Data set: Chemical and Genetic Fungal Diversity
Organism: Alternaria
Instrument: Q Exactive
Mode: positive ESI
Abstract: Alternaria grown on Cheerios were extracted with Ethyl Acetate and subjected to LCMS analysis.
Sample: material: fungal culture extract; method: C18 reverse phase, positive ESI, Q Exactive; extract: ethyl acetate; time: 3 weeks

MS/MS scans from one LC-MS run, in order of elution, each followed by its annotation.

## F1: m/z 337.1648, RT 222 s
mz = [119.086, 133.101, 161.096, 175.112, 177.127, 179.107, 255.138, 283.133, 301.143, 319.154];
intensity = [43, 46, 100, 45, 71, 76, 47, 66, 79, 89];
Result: Composition C18H25O6+; not identified further.
Annotated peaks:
319.154 C18H23O5+ loss of H2O
301.143 C18H21O4+ loss of 2 H2O
283.133 C18H19O3+ loss of 3 H2O
255.138 C17H19O2+ loss of CH6O4
179.107 C11H15O2+ loss of C7H10O4
177.127 C12H17O+ loss of C6H8O5
175.112 C12H15O+ loss of C6H10O5
161.096 C11H13O+ loss of C7H12O5
133.101 C10H13+
119.086 C9H11+

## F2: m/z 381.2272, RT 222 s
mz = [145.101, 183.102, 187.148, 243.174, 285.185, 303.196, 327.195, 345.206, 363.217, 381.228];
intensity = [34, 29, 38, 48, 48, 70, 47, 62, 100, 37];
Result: Composition C21H33O6+; not identified further.
Annotated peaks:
381.228 C21H33O6+ (precursor)
363.217 C21H31O5+ loss of H2O
345.206 C21H29O4+ loss of 2 H2O
327.195 C21H27O3+ loss of 3 H2O
303.196 C19H27O3+ loss of C2H6O3
285.185 C19H25O2+ loss of C2H8O4
243.174 C17H23O+ loss of C4H10O5
187.148 C14H19+ loss of C7H14O6
183.102 C10H15O3+ loss of C11H18O3
145.101 C11H13+

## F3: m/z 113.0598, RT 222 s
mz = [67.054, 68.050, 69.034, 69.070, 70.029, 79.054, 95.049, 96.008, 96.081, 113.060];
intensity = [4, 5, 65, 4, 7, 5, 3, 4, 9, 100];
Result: Composition C6H9O2+; not identified further.
Possible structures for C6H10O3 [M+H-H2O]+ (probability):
(Hydroxyethyl)methacrylate, C=C(C)C(=O)OCCO (0.39)
not listed (0.61)
Annotated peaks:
113.060 C6H9O2+ (precursor)
95.049 C6H7O+ loss of H2O
69.070 C5H9+ loss of CO2
69.034 C4H5O+ loss of C2H4O
67.054 C5H7+ loss of CH2O2
